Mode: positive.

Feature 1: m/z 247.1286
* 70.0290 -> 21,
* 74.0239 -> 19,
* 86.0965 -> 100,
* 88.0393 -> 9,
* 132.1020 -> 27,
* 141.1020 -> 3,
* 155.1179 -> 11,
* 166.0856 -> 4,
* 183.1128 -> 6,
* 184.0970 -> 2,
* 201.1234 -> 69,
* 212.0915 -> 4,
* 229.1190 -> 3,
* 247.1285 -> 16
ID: Likely formula C10H18N2O5 ([M+H]+, ion C10H19N2O5+). Estimated probability 0.99. Retention time: 6.6 min.
Annotated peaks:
- 247.1285 C10H19N2O5+ precursor
- 201.1234 C9H17N2O3+
- 183.1128 C9H15N2O2+
- 155.1179 C8H15N2O+
- 132.1020 C6H14NO2+
- 88.0393 C3H6NO2+
- 86.0965 C5H12N+
- 74.0239 C2H4NO2+
- 70.0290 C3H4NO+
Chance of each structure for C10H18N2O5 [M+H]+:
- 0.43 beta-Aspartylleucine, CC(C)CC(NC(=O)CC(N)C(=O)O)C(=O)O
- 0.03 Asp-Ile, CCC(C)C(NC(=O)C(N)CC(=O)O)C(=O)O
- 0.54 not listed

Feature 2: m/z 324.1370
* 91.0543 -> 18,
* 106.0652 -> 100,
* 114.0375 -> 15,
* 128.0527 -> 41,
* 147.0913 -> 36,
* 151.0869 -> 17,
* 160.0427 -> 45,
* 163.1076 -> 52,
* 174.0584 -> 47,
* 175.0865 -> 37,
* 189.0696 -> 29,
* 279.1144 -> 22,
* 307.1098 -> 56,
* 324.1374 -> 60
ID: Likely formula C15H21N3O3S ([M+H]+, ion C15H22N3O3S+). Likely class: Carboxylic acids and derivatives. Estimated probability 0.97. Retention time: 6.7 min.
Annotated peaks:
- 324.1374 C15H22N3O3S+ precursor
- 189.0696 C7H13N2O2S+
- 175.0865 C10H11N2O+
- 174.0584 C7H12NO2S+
- 163.1076 C6H15N2O3+
- 160.0427 C6H10NO2S+
- 151.0869 C8H11N2O+
- 147.0913 C9H11N2+
- 128.0527 C6H10NS+
- 114.0375 C5H8NS+
- 106.0652 C7H8N+
- 91.0543 C7H7+
Chance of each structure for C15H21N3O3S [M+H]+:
- 0.53 CC1(C)SC(CNC(=O)C(N)c2ccccc2)NC1C(=O)O
- 0.47 not listed

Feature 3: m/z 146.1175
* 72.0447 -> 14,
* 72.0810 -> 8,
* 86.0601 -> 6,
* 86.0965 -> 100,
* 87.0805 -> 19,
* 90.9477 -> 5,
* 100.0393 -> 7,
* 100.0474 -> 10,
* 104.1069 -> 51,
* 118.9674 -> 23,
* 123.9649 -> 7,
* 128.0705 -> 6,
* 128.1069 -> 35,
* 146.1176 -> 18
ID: Composition C7H16NO2+; not identified further. Estimated probability 1.00. Retention time: 6.8 min.
Annotated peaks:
- 146.1176 C7H16NO2+ precursor
- 128.1069 C7H14NO+
- 104.1069 C5H14NO+
- 87.0805 C5H11O+
- 86.0965 C5H12N+
- 86.0601 C4H8NO+
- 72.0810 C4H10N+
- 72.0447 C3H6NO+

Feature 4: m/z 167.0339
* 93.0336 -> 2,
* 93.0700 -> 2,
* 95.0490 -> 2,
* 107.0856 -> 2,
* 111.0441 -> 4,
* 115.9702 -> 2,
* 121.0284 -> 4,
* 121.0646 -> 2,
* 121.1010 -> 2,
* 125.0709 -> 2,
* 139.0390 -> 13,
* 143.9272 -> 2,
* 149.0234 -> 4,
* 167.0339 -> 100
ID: Composition C8H7O4+; not identified further. Estimated probability 1.00. Retention time: 6.8 min.
Annotated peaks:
- 167.0339 C8H7O4+ precursor
- 149.0234 C8H5O3+
- 139.0390 C7H7O3+
- 121.0284 C7H5O2+
- 111.0441 C6H7O2+
- 95.0490 C6H7O+
- 93.0336 C6H5O+

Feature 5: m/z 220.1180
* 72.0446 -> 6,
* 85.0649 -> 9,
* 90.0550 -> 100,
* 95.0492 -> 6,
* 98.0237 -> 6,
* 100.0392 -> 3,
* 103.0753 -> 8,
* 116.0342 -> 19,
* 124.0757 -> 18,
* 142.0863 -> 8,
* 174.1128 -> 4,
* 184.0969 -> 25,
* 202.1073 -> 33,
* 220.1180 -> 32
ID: Putatively pantothenic acid (C9H17NO5, [M+H]+): CC(C)(CO)C(O)C(=O)NCCC(=O)O. (Organic oxygen compounds / Organooxygen compounds). Retention time: 6.8 min.
Annotated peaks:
- 220.1180 C9H18NO5+ precursor
- 202.1073 C9H16NO4+
- 184.0969 C9H14NO3+
- 174.1128 C8H16NO3+
- 142.0863 C7H12NO2+
- 124.0757 C7H10NO+
- 116.0342 C4H6NO3+ (*C(=O)NCCC(=O)O)
- 103.0753 C5H11O2+ (*C(O)C(C)(C)CO)
- 100.0392 C4H6NO2+
- 98.0237 C4H4NO2+
- 95.0492 C6H7O+
- 90.0550 C3H8NO2+
- 85.0649 C5H9O+
- 72.0446 C3H6NO+

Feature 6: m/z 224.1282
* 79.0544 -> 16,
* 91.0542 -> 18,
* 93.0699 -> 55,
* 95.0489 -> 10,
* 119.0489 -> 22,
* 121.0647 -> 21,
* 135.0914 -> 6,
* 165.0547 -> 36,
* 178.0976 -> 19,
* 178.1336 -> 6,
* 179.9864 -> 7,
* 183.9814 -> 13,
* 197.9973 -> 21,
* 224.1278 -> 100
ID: Composition C12H18NO3+; not identified further. Estimated probability 1.00. Retention time: 6.9 min.
Annotated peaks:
- 224.1278 C12H18NO3+ precursor
- 165.0547 C9H9O3+
- 121.0647 C8H9O+
- 119.0489 C8H7O+
- 95.0489 C6H7O+
- 93.0699 C7H9+
- 91.0542 C7H7+
- 79.0544 C6H7+

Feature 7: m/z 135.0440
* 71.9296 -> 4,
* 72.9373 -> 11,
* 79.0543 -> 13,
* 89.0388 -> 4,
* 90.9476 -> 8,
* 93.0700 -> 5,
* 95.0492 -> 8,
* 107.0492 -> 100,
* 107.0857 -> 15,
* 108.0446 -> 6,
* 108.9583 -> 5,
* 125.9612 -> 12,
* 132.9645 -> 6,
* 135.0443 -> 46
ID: Composition C8H7O2+; not identified further. Estimated probability 1.00. Retention time: 7.2 min.
Annotated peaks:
- 135.0443 C8H7O2+ precursor
- 107.0492 C7H7O+
- 89.0388 C7H5+
- 79.0543 C6H7+
Chance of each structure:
- 0.09 Mandelic acid, O=C(O)C(O)c1ccccc1 as [M+H-H2O]+
- 0.05 Phenoxyacetic acid, O=C(O)COc1ccccc1 as [M+H-H2O]+
- 0.04 4-hydroxyphenylacetic acid, O=C(O)Cc1ccc(O)cc1 as [M+H-H2O]+
- 0.04 2-Coumaranone, O=C1Cc2ccccc2O1 as [M+H]+
- 0.03 3-Hydroxyphenylacetic acid, O=C(O)Cc1cccc(O)c1 as [M+H-H2O]+
- 0.75 not listed

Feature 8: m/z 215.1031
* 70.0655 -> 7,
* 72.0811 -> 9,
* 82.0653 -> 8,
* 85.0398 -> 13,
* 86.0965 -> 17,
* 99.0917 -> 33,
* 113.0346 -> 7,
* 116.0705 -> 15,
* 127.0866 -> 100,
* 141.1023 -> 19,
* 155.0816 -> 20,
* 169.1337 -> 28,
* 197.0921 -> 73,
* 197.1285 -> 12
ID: Likely formula C9H14N2O4 ([M+H]+, ion C9H15N2O4+). Likely class: Carboxylic acids and derivatives. Estimated probability 0.98. Retention time: 7.3 min.
Annotated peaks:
- 197.0921 C9H13N2O3+
- 155.0816 C7H11N2O2+
- 141.1023 C7H13N2O+
- 127.0866 C6H11N2O+
- 116.0705 C5H10NO2+
- 113.0346 C4H5N2O2+
- 99.0917 C5H11N2+
- 86.0965 C5H12N+
- 85.0398 C3H5N2O+
- 82.0653 C5H8N+
- 72.0811 C4H10N+
- 70.0655 C4H8N+
Chance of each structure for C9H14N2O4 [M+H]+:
- 0.10 Cairomycin A, CC(C)C1NC(=O)C(CC(=O)O)NC1=O
- 0.90 not listed

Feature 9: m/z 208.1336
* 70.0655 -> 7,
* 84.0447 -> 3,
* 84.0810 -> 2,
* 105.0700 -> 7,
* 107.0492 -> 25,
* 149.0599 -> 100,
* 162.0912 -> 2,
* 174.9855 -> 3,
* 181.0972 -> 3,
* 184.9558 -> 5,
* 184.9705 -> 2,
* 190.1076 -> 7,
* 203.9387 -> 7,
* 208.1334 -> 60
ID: Composition C12H18NO2+; not identified further. Estimated probability 0.99. Retention time: 7.3 min.
Annotated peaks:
- 208.1334 C12H18NO2+ precursor
- 149.0599 C9H9O2+
- 107.0492 C7H7O+
- 105.0700 C8H9+
- 70.0655 C4H8N+
Chance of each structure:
- 0.10 C[N+](C)(C)Cc1ccc(CC(=O)O)cc1 as [M]+ (in silico)
- 0.05 Phenylalanine betaine, C[N+](C)(C)C(Cc1ccccc1)C(=O)[O-] as [M]+
- 0.85 not listed

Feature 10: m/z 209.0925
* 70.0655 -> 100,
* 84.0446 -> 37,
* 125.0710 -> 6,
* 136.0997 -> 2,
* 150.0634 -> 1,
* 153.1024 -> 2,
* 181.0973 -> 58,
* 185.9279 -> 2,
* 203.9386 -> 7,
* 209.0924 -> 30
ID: Composition C10H13N2O3+; not identified further. Likely class: Carboxylic acids and derivatives. Estimated probability 1.00. Retention time: 7.3 min.
Annotated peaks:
- 209.0924 C10H13N2O3+ precursor
- 181.0973 C9H13N2O2+
- 125.0710 C6H9N2O+
- 84.0446 C4H6NO+
- 70.0655 C4H8N+
Chance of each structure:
- 0.21 1,7-diazatricyclo[7.3.0.03,7]dodecane-2,6,8-trione, O=C1C2CCC(=O)N2C(=O)C2CCCN12 as [M+H]+
- 0.10 Cyclo(Pro-Glu), O=C(O)CCC1NC(=O)C2CCCN2C1=O as [M+H-H2O]+
- 0.06 PyroGlu-Pro, O=C1CCC(C(=O)N2CCCC2C(=O)O)N1 as [M+H-H2O]+
- 0.63 not listed

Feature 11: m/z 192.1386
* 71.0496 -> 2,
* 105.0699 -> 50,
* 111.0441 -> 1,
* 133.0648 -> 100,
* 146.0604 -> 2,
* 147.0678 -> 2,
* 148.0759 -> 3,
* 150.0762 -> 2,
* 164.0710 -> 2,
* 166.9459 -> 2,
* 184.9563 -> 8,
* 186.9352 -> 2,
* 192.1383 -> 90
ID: Composition C12H18NO+; not identified further. Estimated probability 1.00. Retention time: 7.4 min.
Annotated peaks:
- 192.1383 C12H18NO+ precursor
- 133.0648 C9H9O+
- 105.0699 C8H9+
Chance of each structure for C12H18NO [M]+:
- 0.45 (4-acetylphenyl)methyl-trimethylazanium, CC(=O)c1ccc(C[N+](C)(C)C)cc1
- 0.55 not listed

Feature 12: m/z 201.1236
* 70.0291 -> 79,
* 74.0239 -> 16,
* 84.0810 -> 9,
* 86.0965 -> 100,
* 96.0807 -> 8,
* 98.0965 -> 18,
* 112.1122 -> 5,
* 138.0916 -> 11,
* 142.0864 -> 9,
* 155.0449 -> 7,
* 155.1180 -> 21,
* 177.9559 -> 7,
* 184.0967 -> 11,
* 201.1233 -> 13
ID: Composition C9H17N2O3+; not identified further. Likely class: Carboxylic acids and derivatives. Possibly formed in the source. Estimated probability 1.00. Retention time: 7.4 min.
Annotated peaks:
- 201.1233 C9H17N2O3+ precursor
- 184.0967 C9H14NO3+
- 155.1180 C8H15N2O+
- 142.0864 C7H12NO2+
- 138.0916 C8H12NO+
- 112.1122 C7H14N+
- 98.0965 C6H12N+
- 96.0807 C6H10N+
- 86.0965 C5H12N+
- 84.0810 C5H10N+
- 74.0239 C2H4NO2+
- 70.0291 C3H4NO+

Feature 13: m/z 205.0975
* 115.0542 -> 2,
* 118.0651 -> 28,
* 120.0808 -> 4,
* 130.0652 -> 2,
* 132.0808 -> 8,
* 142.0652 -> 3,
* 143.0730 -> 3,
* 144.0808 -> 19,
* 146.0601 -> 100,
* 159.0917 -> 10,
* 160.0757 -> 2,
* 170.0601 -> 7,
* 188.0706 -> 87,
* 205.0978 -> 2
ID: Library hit: Tryptophan; C11H12N2O2; [M+H]+; NC(Cc1c[nH]c2ccccc12)C(=O)O. Class: Organoheterocyclic compounds / Indoles and derivatives. Retention time: 7.4 min.
Annotated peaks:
- 205.0978 C11H13N2O2+ precursor
- 188.0706 C11H10NO2+
- 170.0601 C11H8NO+
- 160.0757 C10H10NO+
- 159.0917 C10H11N2+ tryptophan immonium
- 146.0601 C9H8NO+
- 144.0808 C10H10N+
- 142.0652 C10H8N+
- 132.0808 C9H10N+ (*Cc1c[nH]c2ccccc12)
- 130.0652 C9H8N+ indolylmethyl (quinolinium)
- 118.0651 C8H8N+ (*c1c[nH]c2ccccc12)
- 115.0542 C9H7+

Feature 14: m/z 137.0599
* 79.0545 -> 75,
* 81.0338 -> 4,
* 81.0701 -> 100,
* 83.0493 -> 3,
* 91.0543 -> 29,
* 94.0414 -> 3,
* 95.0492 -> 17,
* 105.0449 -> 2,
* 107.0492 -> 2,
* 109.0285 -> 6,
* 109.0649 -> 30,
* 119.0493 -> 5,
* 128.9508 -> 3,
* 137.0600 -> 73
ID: Composition C8H9O2+; not identified further. Estimated probability 1.00. Retention time: 7.5 min.
Annotated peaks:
- 137.0600 C8H9O2+ precursor
- 119.0493 C8H7O+
- 109.0649 C7H9O+
- 109.0285 C6H5O2+
- 95.0492 C6H7O+
- 91.0543 C7H7+
- 81.0701 C6H9+
- 81.0338 C5H5O+
- 79.0545 C6H7+

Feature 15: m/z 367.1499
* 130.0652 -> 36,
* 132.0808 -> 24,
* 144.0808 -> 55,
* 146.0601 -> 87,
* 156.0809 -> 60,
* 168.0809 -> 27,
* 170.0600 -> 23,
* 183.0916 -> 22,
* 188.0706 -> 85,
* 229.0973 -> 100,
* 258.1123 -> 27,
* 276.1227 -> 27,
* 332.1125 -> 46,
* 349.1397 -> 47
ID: [M+H]+ of C17H22N2O7. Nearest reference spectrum 1-beta-D-Glucopyranosyl-L-tryptophan, NC(Cc1cn(C2OC(CO)C(O)C(O)C2O)c2ccccc12)C(=O)O; the fit is partial, so an isomer is as likely. Retention time: 7.6 min.
Annotated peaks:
- 332.1125 C17H18NO6+
- 276.1227 C15H18NO4+
- 258.1123 C15H16NO3+
- 229.0973 C13H13N2O2+
- 188.0706 C11H10NO2+
- 183.0916 C12H11N2+
- 170.0600 C11H8NO+
- 168.0809 C12H10N+
- 156.0809 C11H10N+
- 146.0601 C9H8NO+
- 144.0808 C10H10N+
- 132.0808 C9H10N+
- 130.0652 C9H8N+

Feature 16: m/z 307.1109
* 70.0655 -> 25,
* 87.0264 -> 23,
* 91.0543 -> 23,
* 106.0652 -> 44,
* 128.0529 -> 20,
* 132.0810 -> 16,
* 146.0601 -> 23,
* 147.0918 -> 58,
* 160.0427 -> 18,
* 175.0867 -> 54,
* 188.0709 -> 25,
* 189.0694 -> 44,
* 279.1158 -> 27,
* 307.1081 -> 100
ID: No annotation. Retention time: 7.6 min.

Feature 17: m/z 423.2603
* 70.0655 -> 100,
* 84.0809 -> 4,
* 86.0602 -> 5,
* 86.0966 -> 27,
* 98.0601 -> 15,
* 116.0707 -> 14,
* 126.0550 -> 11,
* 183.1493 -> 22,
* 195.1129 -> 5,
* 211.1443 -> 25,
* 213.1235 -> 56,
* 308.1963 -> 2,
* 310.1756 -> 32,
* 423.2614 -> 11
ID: Likely formula C21H34N4O5 ([M+H]+, ion C21H35N4O5+). Likely class: Polypeptides. Estimated probability 0.99. Retention time: 7.6 min.
Annotated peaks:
- 423.2614 C21H35N4O5+ precursor
- 310.1756 C15H24N3O4+
- 213.1235 C10H17N2O3+
- 211.1443 C11H19N2O2+
- 195.1129 C10H15N2O2+
- 183.1493 C10H19N2O+
- 126.0550 C6H8NO2+
- 116.0707 C5H10NO2+
- 98.0601 C5H8NO+
- 86.0966 C5H12N+
- 86.0602 C4H8NO+
- 70.0655 C4H8N+
Chance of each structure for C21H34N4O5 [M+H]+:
- 0.12 CC(C)CC(N)C(=O)N1CCCC1C(=O)N1CCCC1C(=O)N1CCCC1C(=O)O (in silico)
- 0.09 CCC(C)C(N)C(=O)N1CCCC1C(=O)N1CCCC1C(=O)N1CCCC1C(=O)O (in silico)
- 0.79 not listed

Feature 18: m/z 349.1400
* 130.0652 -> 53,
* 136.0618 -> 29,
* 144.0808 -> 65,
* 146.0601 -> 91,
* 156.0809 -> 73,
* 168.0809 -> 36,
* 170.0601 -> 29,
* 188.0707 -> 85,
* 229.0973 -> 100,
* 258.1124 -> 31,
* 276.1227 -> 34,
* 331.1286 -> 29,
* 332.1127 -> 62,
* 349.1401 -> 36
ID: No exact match. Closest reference: 1-beta-D-Glucopyranosyl-L-tryptophan, NC(Cc1cn(C2OC(CO)C(O)C(O)C2O)c2ccccc12)C(=O)O ([M+H]+ 367.1500), shifted by -18.0106 (-H2O). That gives C17H21N2O6+. Reads as water lost: an anhydro form, or an in-source dehydration ion of the same compound. The link is tentative. May be an in-source fragment of scan 15. Retention time: 7.6 min.
Annotated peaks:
- 349.1401 C17H21N2O6+ precursor
- 332.1127 C17H18NO6+
- 276.1227 C15H18NO4+
- 258.1124 C15H16NO3+
- 229.0973 C13H13N2O2+
- 188.0707 C11H10NO2+
- 170.0601 C11H8NO+
- 168.0809 C12H10N+
- 156.0809 C11H10N+
- 146.0601 C9H8NO+
- 144.0808 C10H10N+
- 130.0652 C9H8N+

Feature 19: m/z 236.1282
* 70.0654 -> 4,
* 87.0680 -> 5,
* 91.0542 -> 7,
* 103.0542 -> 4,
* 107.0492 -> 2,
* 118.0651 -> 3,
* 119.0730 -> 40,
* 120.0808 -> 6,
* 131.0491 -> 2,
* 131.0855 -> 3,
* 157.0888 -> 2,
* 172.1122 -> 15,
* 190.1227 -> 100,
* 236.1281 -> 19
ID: Likely formula C13H17NO3 ([M+H]+, ion C13H18NO3+). Likely class: Carboxylic acids and derivatives. Estimated probability 1.00. Retention time: 7.7 min.
Annotated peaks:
- 236.1281 C13H18NO3+ precursor
- 190.1227 C12H16NO+
- 172.1122 C12H14N+
- 120.0808 C8H10N+
- 119.0730 C8H9N+•
- 91.0542 C7H7+
Chance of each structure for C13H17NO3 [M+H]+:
- 0.19 CC(=O)C(C)NC(Cc1ccccc1)C(=O)O (in silico)
- 0.81 not listed

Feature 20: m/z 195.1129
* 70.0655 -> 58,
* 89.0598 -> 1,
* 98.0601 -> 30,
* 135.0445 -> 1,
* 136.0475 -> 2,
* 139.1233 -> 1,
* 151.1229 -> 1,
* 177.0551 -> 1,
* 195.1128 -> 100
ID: Composition C10H15N2O2+; not identified further. Estimated probability 1.00. Retention time: 7.7 min.
Annotated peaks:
- 195.1128 C10H15N2O2+ precursor
- 98.0601 C5H8NO+
- 70.0655 C4H8N+

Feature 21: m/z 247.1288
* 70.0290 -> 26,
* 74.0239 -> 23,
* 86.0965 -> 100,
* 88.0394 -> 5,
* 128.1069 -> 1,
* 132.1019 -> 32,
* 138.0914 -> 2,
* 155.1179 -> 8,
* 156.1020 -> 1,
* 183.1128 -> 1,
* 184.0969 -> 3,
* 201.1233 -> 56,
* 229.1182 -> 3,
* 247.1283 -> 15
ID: Likely formula C10H18N2O5 ([M+H]+, ion C10H19N2O5+). Estimated probability 0.99. Retention time: 7.8 min.
Annotated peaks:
- 247.1283 C10H19N2O5+ precursor
- 201.1233 C9H17N2O3+
- 155.1179 C8H15N2O+
- 132.1019 C6H14NO2+
- 88.0394 C3H6NO2+
- 86.0965 C5H12N+
- 74.0239 C2H4NO2+
- 70.0290 C3H4NO+
Chance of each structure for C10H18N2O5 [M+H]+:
- 0.43 beta-Aspartylleucine, CC(C)CC(NC(=O)CC(N)C(=O)O)C(=O)O
- 0.03 Asp-Ile, CCC(C)C(NC(=O)C(N)CC(=O)O)C(=O)O
- 0.54 not listed

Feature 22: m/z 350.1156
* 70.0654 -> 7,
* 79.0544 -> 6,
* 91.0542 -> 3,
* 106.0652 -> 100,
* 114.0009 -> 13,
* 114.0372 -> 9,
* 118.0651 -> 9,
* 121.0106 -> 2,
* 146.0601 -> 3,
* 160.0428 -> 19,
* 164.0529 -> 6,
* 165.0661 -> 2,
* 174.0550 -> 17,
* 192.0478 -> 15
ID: [M+H]+ of Ampicillin (C16H19N3O4S); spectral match. CC1(C)SC2C(NC(=O)C(N)c3ccccc3)C(=O)N2C1C(=O)O Isomers are not excluded. (Organoheterocyclic compounds / Lactams). Retention time: 7.8 min.
Annotated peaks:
- 192.0478 C10H10NOS+
- 174.0550 C10H8NO2+
- 165.0661 C8H9N2O2+
- 164.0529 C9H10NS+
- 160.0428 C6H10NO2S+
- 146.0601 C9H8NO+
- 121.0106 C7H5S+
- 118.0651 C8H8N+
- 114.0372 C5H8NS+
- 114.0009 C4H4NOS+
- 106.0652 C7H8N+ (*C(N)c1ccccc1)
- 91.0542 C7H7+ benzyl/tropylium
- 79.0544 C6H7+ (*c1ccccc1)
- 70.0654 C4H8N+

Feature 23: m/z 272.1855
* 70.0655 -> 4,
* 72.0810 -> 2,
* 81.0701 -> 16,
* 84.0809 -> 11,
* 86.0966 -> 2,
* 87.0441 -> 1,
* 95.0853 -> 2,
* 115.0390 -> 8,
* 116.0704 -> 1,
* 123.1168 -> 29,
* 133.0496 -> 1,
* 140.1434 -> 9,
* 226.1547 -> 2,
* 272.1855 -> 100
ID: Composition C14H26NO4+; not identified further. Estimated probability 1.00. Retention time: 7.8 min.
Annotated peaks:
- 272.1855 C14H26NO4+ precursor
- 140.1434 C9H18N+
- 133.0496 C5H9O4+
- 123.1168 C9H15+
- 116.0704 C5H10NO2+
- 115.0390 C5H7O3+
- 95.0853 C7H11+
- 87.0441 C4H7O2+
- 86.0966 C5H12N+
- 84.0809 C5H10N+
- 81.0701 C6H9+
- 72.0810 C4H10N+
- 70.0655 C4H8N+

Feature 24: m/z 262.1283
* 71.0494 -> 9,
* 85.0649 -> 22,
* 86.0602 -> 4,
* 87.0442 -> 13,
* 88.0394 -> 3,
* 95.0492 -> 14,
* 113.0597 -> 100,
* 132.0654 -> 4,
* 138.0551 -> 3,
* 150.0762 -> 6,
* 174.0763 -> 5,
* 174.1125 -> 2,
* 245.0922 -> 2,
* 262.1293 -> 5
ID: Tentative composition C11H20NO6+. Estimated probability 0.85. Retention time: 7.9 min.
Annotated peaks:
- 262.1293 C11H20NO6+ precursor
- 174.0763 C7H12NO4+
- 150.0762 C5H12NO4+
- 132.0654 C5H10NO3+
- 113.0597 C6H9O2+
- 95.0492 C6H7O+
- 87.0442 C4H7O2+
- 85.0649 C5H9O+
- 71.0494 C4H7O+

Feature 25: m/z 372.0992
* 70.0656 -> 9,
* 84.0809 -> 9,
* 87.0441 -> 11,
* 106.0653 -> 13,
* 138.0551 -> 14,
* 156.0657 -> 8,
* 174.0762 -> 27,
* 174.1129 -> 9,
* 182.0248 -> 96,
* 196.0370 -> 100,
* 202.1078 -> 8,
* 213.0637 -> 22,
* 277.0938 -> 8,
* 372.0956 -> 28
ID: Level 3: C16H19N3O4S | [M+Na]+ | Ampicillin or isomer | CC1(C)SC2C(NC(=O)C(N)c3ccccc3)C(=O)N2C1C(=O)O. Class: Organoheterocyclic compounds > Lactams. Retention time: 7.9 min.
Annotated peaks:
- 372.0956 C16H19N3NaO4S+ precursor
- 277.0938 C15H14N2NaO2+
- 213.0637 C10H10N2NaO2+
- 196.0370 C10H7NNaO2+
- 182.0248 C6H9NNaO2S+
- 106.0653 C7H8N+

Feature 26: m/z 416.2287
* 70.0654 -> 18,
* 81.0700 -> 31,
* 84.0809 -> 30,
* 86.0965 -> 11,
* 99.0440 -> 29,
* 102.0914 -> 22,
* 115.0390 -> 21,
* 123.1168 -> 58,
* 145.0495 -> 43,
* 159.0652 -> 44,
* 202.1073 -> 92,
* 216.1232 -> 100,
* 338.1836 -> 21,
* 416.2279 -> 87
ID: Likely formula C20H33NO8 ([M+H]+, ion C20H34NO8+). Estimated probability 0.93. Retention time: 7.9 min.
Annotated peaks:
- 416.2279 C20H34NO8+ precursor
- 216.1232 C10H18NO4+
- 202.1073 C9H16NO4+
- 159.0652 C7H11O4+
- 145.0495 C6H9O4+
- 123.1168 C9H15+
- 115.0390 C5H7O3+
- 102.0914 C5H12NO+
- 99.0440 C5H7O2+
- 86.0965 C5H12N+
- 84.0809 C5H10N+
- 81.0700 C6H9+
- 70.0654 C4H8N+

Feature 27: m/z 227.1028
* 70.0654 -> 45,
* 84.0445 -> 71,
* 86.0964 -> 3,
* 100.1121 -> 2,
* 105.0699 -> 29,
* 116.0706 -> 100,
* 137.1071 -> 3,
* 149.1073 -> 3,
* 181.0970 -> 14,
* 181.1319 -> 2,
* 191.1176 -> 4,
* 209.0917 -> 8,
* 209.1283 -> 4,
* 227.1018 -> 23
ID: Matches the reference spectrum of PyroGlu-Pro. Formula C10H14N2O4, ion [M+H]+, structure O=C1CCC(C(=O)N2CCCC2C(=O)O)N1. Isomers are not excluded. Retention time: 7.9 min.
Annotated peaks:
- 227.1018 C10H15N2O4+ precursor
- 209.0917 C10H13N2O3+
- 181.0970 C9H13N2O2+
- 116.0706 C5H10NO2+
- 84.0445 C4H6NO+ (*C1CCC(=O)N1)
- 70.0654 C4H8N+ pyrrolinium (proline/pyrrolidine immonium)

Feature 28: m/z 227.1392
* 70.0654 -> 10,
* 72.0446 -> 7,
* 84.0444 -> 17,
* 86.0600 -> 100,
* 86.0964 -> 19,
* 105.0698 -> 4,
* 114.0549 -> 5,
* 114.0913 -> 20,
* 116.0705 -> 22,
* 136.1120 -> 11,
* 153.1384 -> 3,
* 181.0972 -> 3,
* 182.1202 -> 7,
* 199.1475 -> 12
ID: [M+H]+ of C11H18N2O3. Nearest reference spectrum cyclo(L-Leu-L-4-Hyp), CC(C)CC1NC(=O)C2CC(O)CN2C1=O; the fit is partial, so an isomer is as likely. Class: Carboxylic acids and derivatives. Retention time: 8.0 min.
Annotated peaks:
- 153.1384 C9H17N2+
- 136.1120 C9H14N+
- 114.0913 C6H12NO+
- 114.0549 C5H8NO2+
- 86.0964 C5H12N+
- 86.0600 C4H8NO+
- 72.0446 C3H6NO+
- 70.0654 C4H8N+

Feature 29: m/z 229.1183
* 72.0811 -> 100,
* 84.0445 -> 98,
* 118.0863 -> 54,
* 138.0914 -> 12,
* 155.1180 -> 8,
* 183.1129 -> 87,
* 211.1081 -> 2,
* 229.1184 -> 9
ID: Composition C10H17N2O4+; not identified further. Likely class: Carboxylic acids and derivatives. Estimated probability 1.00. Retention time: 8.0 min.
Annotated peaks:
- 229.1184 C10H17N2O4+ precursor
- 183.1129 C9H15N2O2+
- 155.1180 C8H15N2O+
- 138.0914 C8H12NO+
- 118.0863 C5H12NO2+
- 84.0445 C4H6NO+
- 72.0811 C4H10N+

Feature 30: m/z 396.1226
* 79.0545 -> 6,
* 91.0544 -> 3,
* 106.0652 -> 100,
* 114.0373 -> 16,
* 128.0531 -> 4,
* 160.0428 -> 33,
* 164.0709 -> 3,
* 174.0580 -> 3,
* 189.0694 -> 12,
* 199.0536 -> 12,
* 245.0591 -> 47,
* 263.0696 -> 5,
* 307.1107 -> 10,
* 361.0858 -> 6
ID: Likely formula C17H21N3O6S ([M+H]+, ion C17H22N3O6S+). Likely class: Carboxylic acids and derivatives. Estimated probability 0.99. Retention time: 8.1 min.
Annotated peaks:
- 361.0858 C17H17N2O5S+
- 307.1107 C15H19N2O3S+
- 263.0696 C9H15N2O5S+
- 245.0591 C9H13N2O4S+
- 160.0428 C6H10NO2S+
- 114.0373 C5H8NS+
- 106.0652 C7H8N+
- 79.0545 C6H7+
Chance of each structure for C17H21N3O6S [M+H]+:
- 0.18 CC1(C)SC(C(NC(=O)C(N)c2ccccc2)C(=O)O)N(C=O)C1C(=O)O
- 0.06 CC1(C)SC(C(NC(=O)C(NC=O)c2ccccc2)C(=O)O)NC1C(=O)O (in silico)
- 0.76 not listed

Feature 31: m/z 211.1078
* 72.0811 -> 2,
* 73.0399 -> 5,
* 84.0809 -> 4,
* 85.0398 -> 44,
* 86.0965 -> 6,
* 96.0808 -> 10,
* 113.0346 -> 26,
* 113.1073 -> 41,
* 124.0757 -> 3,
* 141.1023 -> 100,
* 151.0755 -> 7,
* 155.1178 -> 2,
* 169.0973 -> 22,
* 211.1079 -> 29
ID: Composition C10H15N2O3+; not identified further. Likely class: Carboxylic acids and derivatives. Estimated probability 0.94. Retention time: 8.2 min.
Annotated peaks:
- 211.1079 C10H15N2O3+ precursor
- 169.0973 C8H13N2O2+
- 151.0755 C9H11O2+
- 141.1023 C7H13N2O+
- 113.1073 C6H13N2+
- 113.0346 C4H5N2O2+
- 96.0808 C6H10N+
- 86.0965 C5H12N+
- 85.0398 C3H5N2O+
- 84.0809 C5H10N+
- 73.0399 C2H5N2O+

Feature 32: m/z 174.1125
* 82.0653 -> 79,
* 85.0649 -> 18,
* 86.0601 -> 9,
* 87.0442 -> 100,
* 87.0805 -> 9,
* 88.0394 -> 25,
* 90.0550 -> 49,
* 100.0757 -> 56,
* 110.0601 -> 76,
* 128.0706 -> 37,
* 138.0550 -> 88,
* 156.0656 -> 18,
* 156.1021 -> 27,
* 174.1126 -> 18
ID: Likely formula C8H15NO3 ([M+H]+, ion C8H16NO3+). Estimated probability 0.92. Retention time: 8.2 min.
Annotated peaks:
- 174.1126 C8H16NO3+ precursor
- 156.1021 C8H14NO2+
- 128.0706 C6H10NO2+
- 110.0601 C6H8NO+
- 100.0757 C5H10NO+
- 90.0550 C3H8NO2+
- 88.0394 C3H6NO2+
- 87.0805 C5H11O+
- 87.0442 C4H7O2+
- 86.0601 C4H8NO+
- 85.0649 C5H9O+
- 82.0653 C5H8N+
Chance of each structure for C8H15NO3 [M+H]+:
- 0.06 2-(pentanoylamino)propanoic acid, CCCCC(=O)NC(C)C(=O)O (in silico)
- 0.05 isovalerylalanine, CC(C)CC(=O)NC(C)C(=O)O
- 0.89 not listed

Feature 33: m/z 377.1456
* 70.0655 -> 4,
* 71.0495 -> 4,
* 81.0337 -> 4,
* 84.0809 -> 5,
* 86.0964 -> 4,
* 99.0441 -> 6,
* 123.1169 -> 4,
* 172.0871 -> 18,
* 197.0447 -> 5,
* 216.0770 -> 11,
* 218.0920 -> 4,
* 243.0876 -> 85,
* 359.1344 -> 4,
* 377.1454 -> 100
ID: Level 3: C17H20N4O6 | [M+H]+ | Riboflavin or isomer | OCC(O)C(O)C(O)Cn1c2nc(=O)nc(O)c-2nc2cc(C)c(C)cc21. Retention time: 8.2 min.
Annotated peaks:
- 377.1454 C17H21N4O6+ precursor
- 359.1344 C17H19N4O5+
- 243.0876 C12H11N4O2+
- 218.0920 C11H12N3O2+
- 216.0770 C11H10N3O2+
- 172.0871 C10H10N3+
- 99.0441 C5H7O2+
- 81.0337 C5H5O+
- 71.0495 C4H7O+

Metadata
Organism or sample type: Ampelomyces
Mass spectrometer: Q Exactive
Sample: material: fungal Filtrate; extract: methanol-water (1:1); method: Scherzo column, positive ESI, Q Exactive
Dataset: Tomato Endophyte Positive Mode
Tags: Tomato, Endophyte
